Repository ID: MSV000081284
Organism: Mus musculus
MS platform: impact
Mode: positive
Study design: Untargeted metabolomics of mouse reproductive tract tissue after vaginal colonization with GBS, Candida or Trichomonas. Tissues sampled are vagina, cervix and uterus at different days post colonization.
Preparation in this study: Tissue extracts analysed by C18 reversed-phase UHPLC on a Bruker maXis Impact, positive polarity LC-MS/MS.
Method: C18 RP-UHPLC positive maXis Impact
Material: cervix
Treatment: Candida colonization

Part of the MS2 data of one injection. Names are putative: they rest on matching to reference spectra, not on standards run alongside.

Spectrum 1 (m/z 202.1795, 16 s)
102.0911[100] [C5H12NO+ (C6H12O lost)]
202.1792[40] [C11H24NO2+ (precursor)]
85.0645[20] [C5H9O+ (C6H15NO lost)]
85.0292[19]
164.9298[15]
84.0804[14] [C5H10N+ (C6H14O2 lost)]
123.1175[7] [C9H15+ (C2H9NO2 lost)]
103.0945[7]
128.1063[4] [C7H14NO+ (C4H10O lost)]
81.0701[4] [C6H9+ (C5H15NO2 lost)]
Interpretation: Level 3: C11H23NO2 | [M+H]+ | 4-Hydroxy-1-(2-hydroxyethyl)-2,2,6,6-tetramethylpiperidine or isomer | CC1(C)CC(O)CC(C)(C)N1CCO

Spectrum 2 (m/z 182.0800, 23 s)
91.0540[100] [C7H7+ benzyl/tropylium]
136.0751[67] [C8H10NO+ tyrosine immonium]
119.0482[62] [C8H7O+ (CH5NO2 lost)]
123.0431[56] [C7H7O2+ (C2H5NO lost)]
95.0488[32] [C6H7O+ from *c1ccc(O)cc1]
107.0484[18] [C7H7O+ hydroxybenzyl]
105.0448[8]
92.0579[7]
113.9629[6]
124.0472[6]
Interpretation: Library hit: Tyrosine; C9H11NO3; [M+H]+; NC(Cc1ccc(O)cc1)C(=O)O. (Organic acids and derivatives > Carboxylic acids and derivatives)

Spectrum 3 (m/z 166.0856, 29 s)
120.0802[100] [C8H10N+ phenylalanine immonium]
103.0536[79] [C8H7+ (CH5NO2 lost)]
105.0442[12]
121.0834[9]
91.0548[7] [C7H7+ benzyl/tropylium]
93.0691[7] [C7H9+ from *Cc1ccccc1]
104.0569[6]
95.0478[6] [C6H7O+ (C3H5NO lost)]
79.0547[4] [C6H7+ from *c1ccccc1]
77.0383[3]
Interpretation: [M+H]+, C9H11NO2, NC(Cc1ccccc1)C(=O)O, Phenylalanine [level 2]. Belongs to Organic acids and derivatives / Carboxylic acids and derivatives.

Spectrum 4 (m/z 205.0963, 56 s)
118.0641[100] [C8H8N+ from *c1c[nH]c2ccccc12]
146.0593[86] [C9H8NO+ (C2H5NO lost)]
144.0798[44] [C10H10N+ (CH3NO2 lost)]
143.0716[44]
132.0799[29] [C9H10N+ from *Cc1c[nH]c2ccccc12]
130.0640[23] [C9H8N+ indolylmethyl (quinolinium)]
142.0638[21] [C10H8N+ (CH5NO2 lost)]
115.0532[16] [C9H7+ (C2H6N2O2 lost)]
170.0590[16] [C11H8NO+ (H2O + NH3 lost)]
188.0699[14] [C11H10NO2+ (NH3 lost)]
Interpretation: [M+H]+, C11H12N2O2, NC(Cc1c[nH]c2ccccc12)C(=O)O, Tryptophan [level 2]. (Organoheterocyclic compounds > Indoles and derivatives)

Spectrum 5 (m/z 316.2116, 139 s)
102.0912[100] [C5H12NO+]
123.1163[43] [C9H15+ (C7H15NO5 lost)]
316.2097[21] [C16H30NO5+ (precursor)]
81.0697[13] [C6H9+]
115.0389[10] [C5H7O3+]
84.0810[10] [C5H10N+]
128.1066[10] [C7H14NO+ (C9H16O4 lost)]
124.1195[4]
149.0601[4]
95.0860[3]
Interpretation: Likely formula C16H29NO5 ([M+H]+, ion C16H30NO5+). Likely class: Fatty Acyls.
Ranked candidates for C16H29NO5 [M+H]+: COC(=O)CCC(=O)OCCN1C(C)(C)CC(O)CC1(C)C, p=11% | CC1(C)CC(OC(=O)CCCC(=O)O)CC(C)(C)N1CCO (in silico), p=3% | COC(=O)CCC(=O)OC1CC(C)(C)N(CCO)C(C)(C)C1 (in silico), p=3% | none of these, p=83%

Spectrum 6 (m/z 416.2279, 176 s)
216.1222[100] [C10H18NO4+]
202.1068[97] [C9H16NO4+]
123.1162[33] [C9H15+]
145.0485[32] [C6H9O4+]
159.0645[29] [C7H11O4+]
416.2281[24] [C20H34NO8+ (precursor)]
203.1097[10]
115.0379[10] [C5H7O3+]
217.1271[10]
102.0906[9] [C5H12NO+]
Interpretation: Likely formula C20H33NO8 ([M+H]+, ion C20H34NO8+).

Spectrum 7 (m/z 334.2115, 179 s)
164.1062[100] [C10H14NO+ (C8H14N2O2 lost)]
124.0749[65] [C7H10NO+]
98.0587[13] [C5H8NO+]
86.0597[9] [C4H8NO+]
165.1080[8]
249.1593[7] [C14H21N2O2+ (C4H7NO lost)]
209.1293[7] [C16H17+ (C2H11N3O3 lost)]
125.0780[6]
136.1090[5]
202.1114[4]
Interpretation: Likely formula C18H27N3O3 ([M+H]+, ion C18H28N3O3+).
Ranked candidates for C18H27N3O3 [M+H]+: O=C1CCCN1C=CCC(CCN1CCCC1=O)N1CCCC1=O (in silico), p=7% | O=C1CCCN1C1CC(N2CCCC2=O)CC(N2CCCC2=O)C1 (in silico), p=3% | none of these, p=90%

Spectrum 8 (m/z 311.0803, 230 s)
156.0761[100] [C6H10N3O2+ (C6H5NO2S lost)]
156.0108[39] [C6H6NO2S+ (C6H9N3O2 lost)]
108.0439[36] [C6H6NO+]
92.0493[22] [C6H6N+]
311.0805[18] [C12H15N4O4S+ (precursor)]
245.1024[11] [C12H13N4O2+ (H2O2S lost)]
154.0605[10] [C6H8N3O2+ (C6H7NO2S lost)]
155.0678[8] [C8H11O3+ (C4H4N4OS lost)]
218.0221[8] [C6H8N3O4S+ (C6H7N lost)]
173.0574[7]
Interpretation: The ion is C12H15N4O4S+. Likely class: Benzene and substituted derivatives.

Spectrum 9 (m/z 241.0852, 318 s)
209.0586[100] [C14H9O2+ (CH4O lost)]
153.0687[26] [C12H9+ (C3H4O3 lost)]
152.0612[18]
210.0622[12]
154.0724[4]
105.0331[3] [C7H5O+ benzoyl]
Interpretation: [M+H]+, C15H12O3, COC(=O)c1ccccc1C(=O)c1ccccc1, Methyl 2-benzoylbenzoate [level 2]

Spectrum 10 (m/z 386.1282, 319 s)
229.1077[100]
230.1152[47] [C14H16NO2+ (C4H4N4OS lost)]
386.1294[39] [C18H20N5O3S+ (precursor)]
231.1225[34] [C12H15N4O+ (C6H5NO2S lost)]
156.0113[13] [C6H6NO2S+]
320.1518[11]
108.0437[7] [C6H6NO+]
214.0863[7]
215.0934[7] [C8H15N4OS+ (C10H5NO2 lost)]
232.1256[7]
Interpretation: Likely formula C18H19N5O3S ([M+H]+, ion C18H20N5O3S+). Likely class: Benzene and substituted derivatives.
Ranked candidates for C18H19N5O3S [M+H]+: Nc1ccc(S(=O)(=O)Nc2nc3ccccc3nc2N2CCOCC2)cc1, p=11% | none of these, p=89%

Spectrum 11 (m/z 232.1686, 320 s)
119.0848[100] [C9H11+ (C6H11NO lost)]
232.1683[30] [C15H22NO+ (precursor)]
98.0590[15] [C5H8NO+ (C10H14 lost)]
91.0555[9]
126.0895[9] [C7H12NO+ (C8H10 lost)]
120.0862[7]
86.0596[6] [C4H8NO+ (C11H14 lost)]
147.1152[5] [C11H15+ (C4H7NO lost)]
117.0686[5] [C9H9+ (C6H13NO lost)]
105.0689[4] [C8H9+ (C7H13NO lost)]
Interpretation: Likely formula C15H21NO ([M+H]+, ion C15H22NO+). Likely class: Benzene and substituted derivatives.

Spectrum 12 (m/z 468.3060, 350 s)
184.0717[100] [C5H15NO4P+]
104.1067[24] [C5H14NO+]
468.3055[16] [C22H47NO7P+ (precursor)]
185.0751[9]
124.9980[8] [C2H6O4P+]
86.0965[8] [C5H12N+]
285.2422[5]
450.3013[4]
186.0759[2]
Interpretation: Lipid: LPC 14:0 (C22H46NO7P, [M+H]+).

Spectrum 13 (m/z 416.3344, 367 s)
416.3354[100] [C23H46NO5+ (precursor)]
85.0283[71] [C4H5O2+]
133.0641[26] [C9H9O+]
119.0850[21] [C9H11+]
145.0479[14] [C6H9O4+]
144.1012[9] [C7H14NO2+]
339.2570[8]
135.0792[8] [C9H11O+]
337.2012[6]
357.2575[6] [C20H37O5+ (C3H9N lost)]
Interpretation: Fragments are those of a acylcarnitine. Mass fits CAR 16:0;O, C23H45NO5, as [M+H]+.

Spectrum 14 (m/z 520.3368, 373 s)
184.0715[100] [C5H15NO4P+]
104.1060[24] [C5H14NO+]
520.3372[20] [C26H51NO7P+ (precursor)]
185.0749[7]
124.9984[6] [C2H6O4P+]
86.0959[5] [C5H12N+]
502.3269[4] [C26H49NO6P+ (H2O lost)]
337.2715[4]
258.1075[3]
Interpretation: [M+H]+ of LPC 18:2, C26H50NO7P (rule-based lipid annotation).

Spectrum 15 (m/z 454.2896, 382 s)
313.2710[100] [C19H37O3+ (C2H8NO4P lost)]
314.2749[27]
282.2769[17] [C18H36NO+ (C3H9O6P lost)]
155.0088[5] [C3H8O5P+]
283.2798[4]
95.0848[4]
239.2356[3]
98.9838[3]
315.2773[2]
Interpretation: Level 3: LPE 16:0 | C21H44NO7P | [M+H]+.

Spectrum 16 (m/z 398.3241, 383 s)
296.2926[100] [C19H38NO+ (C4H6O3 lost)]
398.3239[99] [C23H44NO4+ (precursor)]
85.0274[81] [C4H5O2+]
297.2938[21]
144.1019[19] [C7H14NO2+]
339.2503[18] [C20H35O4+ (C3H9N lost)]
95.0856[7] [C7H11+]
163.1485[7]
237.2248[6]
219.2085[5] [C16H27+ (C7H17NO4 lost)]
Interpretation: Fragments are those of a acylcarnitine. Mass fits CAR 16:1, C23H43NO4, as [M+H]+. Double-bond position and branching are not determined.

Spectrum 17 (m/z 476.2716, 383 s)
433.2299[100] [C19H39NaO7P+ (C2H5N lost)]
313.2698[31] [C19H37O3+ (C2H7NNaO4P lost)]
434.2313[24]
405.1583[18]
423.1703[13]
415.2202[13] [C19H37NaO6P+ (C2H7NO lost)]
195.0013[13] [C3H9NaO6P+]
120.9648[7]
476.2729[7] [C21H44NNaO7P+ (precursor)]
435.2359[6]
Interpretation: [M+Na]+ of LPE 16:0, C21H44NO7P.

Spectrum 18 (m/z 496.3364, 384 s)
184.0713[100] [C5H15NO4P+]
104.1058[24] [C5H14NO+]
496.3365[18] [C24H51NO7P+ (precursor)]
124.9983[7] [C2H6O4P+]
185.0744[7]
86.0959[5] [C5H12N+]
313.2715[5] [C19H37O3+ (C5H14NO4P lost)]
478.3265[4]
258.1074[3]
Interpretation: Fragments are those of a lysophosphatidylcholine. Mass fits LPC 16:0, C24H50NO7P, as [M+H]+.

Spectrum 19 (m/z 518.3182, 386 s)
459.2453[100] [C21H41NaO7P+ (C3H9N lost)]
104.1057[40] [C5H14NO+]
460.2490[26]
313.2715[20] [C19H37O3+]
146.9802[16] [C2H5NaO4P+]
518.3181[16]
184.0711[6]
86.0959[5] [C5H12N+]
478.3251[5]
314.2748[5]
Interpretation: C24H50NO7P, [M+Na]+: LPC 16:0 or an isomer (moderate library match). Class: lysophosphatidylcholine.

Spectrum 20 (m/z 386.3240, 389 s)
85.0279[100] [C4H5O2+]
386.3234[81] [C22H44NO4+ (precursor)]
133.0634[72] [C9H9O+]
144.1001[17] [C7H14NO2+]
327.2513[16] [C19H35O4+ (C3H9N lost)]
225.2168[12]
243.2335[8]
134.0656[7]
85.0999[6] [C6H13+]
Interpretation: Fragments are those of a acylcarnitine. Mass fits CAR 15:0, C22H43NO4, as [M+H]+.

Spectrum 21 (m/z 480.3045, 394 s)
339.2872[100] [C21H39O3+ (C2H8NO4P lost)]
104.1056[57] [C5H14NO+]
184.0717[54] [C5H15NO4P+]
340.2910[25]
124.9983[20] [C2H6O4P+]
308.2922[18] [C20H38NO+ (C3H9O6P lost)]
86.0957[11] [C5H12N+]
135.1152[5] [C10H15+]
155.0089[5] [C3H8O5P+]
98.9833[5] [H4O4P+]
Interpretation: The ion is C23H47NO7P+. Likely class: Glycerophospholipids.

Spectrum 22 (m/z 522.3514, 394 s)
184.0712[100] [C5H15NO4P+]
522.3521[22] [C26H53NO7P+ (precursor)]
104.1059[22] [C5H14NO+]
339.2868[6] [C21H39O3+ (C5H14NO4P lost)]
185.0746[6]
124.9980[6] [C2H6O4P+]
504.3417[4]
86.0955[4]
258.1079[3]
Interpretation: Fragments are those of a lysophosphatidylcholine. Mass fits LPC 18:1, C26H52NO7P, as [M+H]+.

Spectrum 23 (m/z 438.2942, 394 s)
266.2818[100] [C18H36N+ (C3H9O6P lost)]
284.2930[22] [C18H38NO+ (C3H7O5P lost)]
267.2857[18]
438.2937[10] [C21H45NO6P+ (precursor)]
155.0083[7] [C3H8O5P+]
420.2856[5] [C21H43NO5P+ (H2O lost)]
285.2955[5]
364.2579[5] [C18H39NO4P+ (C3H6O2 lost)]
Interpretation: Lipid LPE O-16:1 (C21H44NO6P, [M+H]+), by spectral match. Class: ether lysophosphatidylethanolamine.

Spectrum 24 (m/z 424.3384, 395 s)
424.3391[100] [C25H46NO4+ (precursor)]
85.0275[80] [C4H5O2+]
144.1005[15] [C7H14NO2+]
161.1314[4] [C12H17+]
365.2632[3] [C22H37O4+ (C3H9N lost)]
263.2333[3] [C18H31O+ (C7H15NO3 lost)]
184.0707[3]
81.0694[3]
322.3032[3]
119.0850[3]
Interpretation: Level 3: CAR 18:2 | C25H45NO4 | [M+H]+.

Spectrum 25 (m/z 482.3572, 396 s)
184.0713[100] [C5H15NO4P+]
104.1057[91] [C5H14NO+]
482.3570[50] [C24H53NO6P+ (precursor)]
480.3422[35]
124.9981[29] [C2H6O4P+]
86.0953[20] [C5H12N+]
339.2868[13]
181.0234[11]
240.0964[11]
105.1088[6]
Interpretation: Level 3: C24H52NO6P | [M+H]+ | LPC O-16:0 or isomer. Belongs to ether lysophosphatidylcholine.

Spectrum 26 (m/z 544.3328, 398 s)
485.2607[100] [C23H43NaO7P+ (C3H9N lost)]
104.1062[29] [C5H14NO+]
486.2634[24]
544.3324[19] [C26H52NNaO7P+ (precursor)]
339.2877[17]
146.9807[15] [C2H5NaO4P+]
184.0713[9]
86.0954[8] [C5H12N+]
340.2917[5]
487.2623[5]
Interpretation: [M+Na]+ of C26H52NO7P. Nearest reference: LPC 18:1; the fit is partial. Compound class: lysophosphatidylcholine.

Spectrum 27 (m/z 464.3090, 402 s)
292.2961[100] [C20H38N+ (C3H9O6P lost)]
310.3070[27] [C20H40NO+ (C3H7O5P lost)]
293.2995[23]
464.3080[15] [C23H47NO6P+ (precursor)]
155.0065[9]
311.3080[8]
390.2717[8] [C20H41NO4P+ (C3H6O2 lost)]
385.2896[6]
446.3009[6] [C23H45NO5P+ (H2O lost)]
98.9827[6] [H4O4P+]
Interpretation: Likely formula C23H46NO6P ([M+H]+, ion C23H47NO6P+). Likely class: Glycerophospholipids.
Ranked candidates for C23H46NO6P [M+H]+: CCCCCC=CCC=CCCCCCCCCNCCOP(=O)(O)OCC(O)CO (in silico), p=14% | none of these, p=86%

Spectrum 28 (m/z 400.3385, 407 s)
85.0277[100] [C4H5O2+]
400.3391[86] [C23H46NO4+ (precursor)]
341.2647[20] [C20H37O4+ (C3H9N lost)]
144.1001[14] [C7H14NO2+]
283.2614[8] [C18H35O2+ (C5H11NO2 lost)]
239.2345[6] [C16H31O+ (C7H15NO3 lost)]
86.0309[6]
342.2694[4]
Interpretation: Fragments are those of a acylcarnitine. Mass fits CAR 16:0, C23H45NO4, as [M+H]+.

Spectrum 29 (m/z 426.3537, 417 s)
426.3539[100] [C25H48NO4+ (precursor)]
85.0276[92] [C4H5O2+]
144.0997[17] [C7H14NO2+]
367.2823[13] [C22H39O4+ (C3H9N lost)]
265.2499[5] [C18H33O+ (C7H15NO3 lost)]
86.0311[5]
135.1145[4] [C10H15+]
121.0995[3]
149.1299[3]
297.2036[3]
Interpretation: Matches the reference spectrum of CAR 18:1: C25H47NO4, ion [M+H]+. Compound class: acylcarnitine.

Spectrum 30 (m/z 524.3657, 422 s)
184.0706[100] [C5H15NO4P+]
104.1054[24] [C5H14NO+]
524.3661[23] [C26H55NO7P+ (precursor)]
185.0740[6]
124.9977[6] [C2H6O4P+]
341.3011[6] [C21H41O3+ (C5H14NO4P lost)]
86.0958[5] [C5H12N+]
506.3556[4] [C26H53NO6P+ (H2O lost)]
258.1071[3]
Interpretation: [M+H]+ of LPC 18:0, C26H54NO7P (rule-based lipid annotation).

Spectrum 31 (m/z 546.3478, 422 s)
487.2747[100] [C23H45NaO7P+ (C3H9N lost)]
104.1054[34] [C5H14NO+]
488.2776[28]
546.3481[21] [C26H54NNaO7P+ (precursor)]
341.3013[17] [C21H41O3+]
146.9796[15] [C2H5NaO4P+]
489.2816[4]
86.0954[4] [C5H12N+]
342.3035[3]
506.3518[3]
Interpretation: C26H54NO7P, seen as [M+Na]+: LPC 18:0. Belongs to lysophosphatidylcholine.

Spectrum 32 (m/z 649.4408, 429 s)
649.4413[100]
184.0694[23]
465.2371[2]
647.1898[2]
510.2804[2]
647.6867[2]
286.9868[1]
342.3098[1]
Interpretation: Unassigned.

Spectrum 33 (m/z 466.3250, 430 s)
294.3121[100] [C20H40N+ (C3H9O6P lost)]
295.3152[22]
312.3217[20] [C20H42NO+ (C3H7O5P lost)]
466.3250[11] [C23H49NO6P+ (precursor)]
155.0076[9] [C3H8O5P+]
313.3239[4]
392.2890[4] [C20H43NO4P+ (C3H6O2 lost)]
448.3157[4]
296.3179[3]
449.3226[3]
Interpretation: Likely formula C23H48NO6P ([M+H]+, ion C23H49NO6P+). Likely class: Glycerophospholipids.
Ranked candidates for C23H48NO6P [M+H]+: CCCCCCCCC=CCCCCCCCCNCCOP(=O)(O)OCC(O)CO (in silico), p=9% | none of these, p=91%

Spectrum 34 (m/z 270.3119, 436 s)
270.3128[100] [C18H40N+ (precursor)]
85.1003[18] [C6H13+ (C12H27N lost)]
71.0855[8] [C5H11+ (C13H29N lost)]
83.0862[2] [C6H11+ (C12H29N lost)]
Interpretation: The ion is C18H40N+. Likely class: Organonitrogen compounds.

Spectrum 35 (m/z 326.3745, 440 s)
326.3743[100] [C22H48N+ (precursor)]
186.2185[20] [C12H28N+ (C10H20 lost)]
187.2197[3]
184.2043[2] [C12H26N+ (C10H22 lost)]
85.1011[1]
Interpretation: [M]+ of C22H48N: Didecyl-dimethylammonium, CCCCCCCCCC[N+](C)(C)CCCCCCCCCC, or an isomer much like it. Likely class: Organonitrogen compounds.
Ranked candidates for C22H48N [M]+: Didecyl-dimethylammonium, CCCCCCCCCC[N+](C)(C)CCCCCCCCCC, p=96% | none of these, p=4%

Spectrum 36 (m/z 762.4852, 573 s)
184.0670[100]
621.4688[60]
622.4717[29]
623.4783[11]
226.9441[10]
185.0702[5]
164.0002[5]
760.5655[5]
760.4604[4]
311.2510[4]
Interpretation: Unknown.

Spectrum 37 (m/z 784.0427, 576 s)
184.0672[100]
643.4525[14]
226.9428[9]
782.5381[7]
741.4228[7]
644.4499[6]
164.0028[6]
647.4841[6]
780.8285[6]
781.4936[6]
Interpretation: Unknown.

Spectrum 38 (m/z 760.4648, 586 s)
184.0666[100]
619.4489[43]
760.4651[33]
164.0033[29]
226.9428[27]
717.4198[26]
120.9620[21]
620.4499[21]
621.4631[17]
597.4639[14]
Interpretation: No annotation.

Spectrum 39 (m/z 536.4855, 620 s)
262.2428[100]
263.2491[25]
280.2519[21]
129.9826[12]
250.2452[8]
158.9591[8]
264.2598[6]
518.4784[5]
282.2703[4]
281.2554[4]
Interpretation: No annotation.

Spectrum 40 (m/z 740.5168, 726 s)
599.4982[100] [C39H67O4+ (C2H8NO4P lost)]
600.5039[68] [C35H71NO4P+ (C6H4O4 lost)]
313.2733[45]
226.9494[44]
265.9597[36]
601.5097[13]
362.9250[13]
330.2772[11] [C22H36NO+]
203.1787[8] [C15H23+]
314.2756[8]
Interpretation: [M+H]+ of PE 36:4, C41H74NO8P (rule-based lipid annotation).
